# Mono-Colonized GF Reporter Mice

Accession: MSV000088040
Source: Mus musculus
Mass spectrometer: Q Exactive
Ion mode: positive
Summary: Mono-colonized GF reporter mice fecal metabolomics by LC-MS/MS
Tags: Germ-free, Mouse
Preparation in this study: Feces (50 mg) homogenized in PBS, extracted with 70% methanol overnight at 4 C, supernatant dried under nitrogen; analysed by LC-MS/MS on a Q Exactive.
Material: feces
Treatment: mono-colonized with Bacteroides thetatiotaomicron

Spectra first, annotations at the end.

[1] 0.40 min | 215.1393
- 70.0655: 1000 C4H8N+
- 71.0689: 56
- 72.0811: 201 C4H10N+
- 80.9480: 82
- 84.0445: 34
- 84.0809: 162 C5H10N+
- 86.0965: 35
- 90.9767: 34
- 100.0758: 27
- 100.1123: 28
- 109.0651: 22
- 110.0713: 21
- 112.0758: 29
- 113.0350: 24
- 114.0553: 38
- 116.0708: 231 C5H10NO2+ (C5H9NO lost)
- 126.0553: 20
- 127.0869: 35
- 128.0711: 40 C6H10NO2+ (C4H9NO lost)
- 129.1023: 20
- 130.0503: 59 C5H8NO3+ (C5H11N lost)
- 130.0867: 38
- 151.0757: 22
- 151.9374: 18
- 152.0708: 49 C8H10NO2+ (C2H9NO lost)
- 154.1226: 23
- 155.0815: 17
- 169.1340: 25
- 170.0814: 30
- 173.0925: 42 C7H13N2O3+ (C3H6 lost)
- 174.9918: 18
- 179.0712: 20
- 180.0663: 20
- 197.0928: 63
- 198.0769: 26
- 215.1392: 369 C10H19N2O3+ precursor
[2] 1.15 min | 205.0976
- 51.8947: 29
- 66.9731: 29
- 81.0702: 53 C6H9+
- 85.0286: 48 C4H5O2+
- 88.0214: 33
- 90.9768: 43
- 91.8902: 41
- 105.0702: 38
- 109.0650: 281 C7H9O+ (C4H4N2O lost)
- 110.0685: 65
- 111.0443: 51 C6H7O2+ (C5H6N2 lost)
- 116.0534: 90
- 118.0651: 51 C8H8N+ (C3H5NO2 lost)
- 121.1481: 31
- 123.0808: 92 C8H11O+ (C3H2N2O lost)
- 128.9510: 80
- 129.0549: 44
- 135.9458: 44
- 141.0914: 39
- 144.0811: 127 C10H10N+ (CH3NO2 lost)
- 146.0604: 849 C9H8NO+ (C2H5NO lost)
- 147.0638: 75
- 159.0920: 92 C10H11N2+ (CH2O2 lost)
- 163.9404: 54
- 169.0864: 126
- 170.0894: 92
- 188.0711: 1000 C11H10NO2+ (NH3 lost)
- 189.0747: 147
- 205.0975: 58 C11H13N2O2+ precursor
[3] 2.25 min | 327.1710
- 58.9801: 35
- 60.0449: 61 C2H6NO+
- 66.9580: 42
- 70.0655: 284 C4H8N+
- 72.0813: 98 C4H10N+
- 77.9412: 44
- 84.0448: 65 C4H6NO+
- 84.0810: 431 C5H10N+
- 85.0343: 43
- 85.0648: 43 C5H9O+
- 86.0966: 203 C5H12N+
- 89.0598: 152
- 100.1337: 40
- 110.0713: 46
- 115.0505: 82 C4H7N2O2+
- 116.0709: 646 C5H10NO2+
- 117.0742: 60
- 126.0914: 67 C7H12NO+
- 130.0867: 162 C6H12NO2+
- 133.0863: 48
- 149.1138: 49
- 155.1183: 125 C8H15N2O+
- 156.0813: 228 C11H10N+
- 157.0847: 80
- 160.0902: 42
- 168.1596: 48
- 183.1136: 249 C9H15N2O2+
- 184.1166: 64
- 272.1251: 46
- 281.1629: 49
- 283.1762: 49
- 311.1136: 41
- 327.1706: 1000 C19H23N2O3+ precursor
[4] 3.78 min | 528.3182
- 85.0651: 113 C5H9O+
- 91.8900: 74
- 93.0701: 63 C7H9+
- 93.9806: 65
- 104.0694: 53
- 107.0862: 56 C8H11+
- 109.1014: 99 C8H13+
- 111.0806: 105 C7H11O+
- 119.0855: 59 C9H11+
- 131.0862: 82 C10H11+
- 135.1175: 61 C10H15+
- 141.0185: 61 C6H5O4+
- 147.1171: 98 C11H15+
- 149.1329: 79 C11H17+
- 161.1327: 73 C12H17+
- 189.1278: 62 C13H17O+
- 189.8543: 54
- 201.0883: 56
- 225.1637: 67 C17H21+
- 253.1960: 114 C19H25+
- 255.2112: 92 C19H27+
- 255.9243: 57
- 257.2267: 68 C19H29+
- 271.2054: 103 C19H27O+
- 272.2399: 53
- 281.2267: 666 C21H29+
- 282.2301: 172
- 299.2373: 1000 C21H31O+
- 300.2413: 258
- 317.2478: 271 C21H33O2+
- 332.0856: 97
- 335.2590: 144 C21H35O3+
- 342.0448: 54
- 360.2013: 70 C17H30NO7+
- 434.2291: 63
- 488.8224: 58

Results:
1 (215.1393): Likely formula C10H18N2O3 ([M+H]+, ion C10H19N2O3+). Class: Carboxylic acids and derivatives.
Structure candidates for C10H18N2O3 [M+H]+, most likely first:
- H-Pro-Val-OH, CC(C)C(NC(=O)C1CCCN1)C(=O)O (0.16)
- not listed (0.84)
2 (205.0976): Likely formula C11H12N2O2 ([M+H]+, ion C11H13N2O2+).
Structure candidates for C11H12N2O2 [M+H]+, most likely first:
- Tryptophan, NC(Cc1c[nH]c2ccccc12)C(=O)O (0.40)
- not listed (0.60)
3 (327.1710): Level 4: C19H22N2O3 | [M+H]+.
4 (528.3182): Likely formula C27H42O9 ([M+NH4]+, ion C27H46NO9+). Class: Steroids and steroid derivatives.
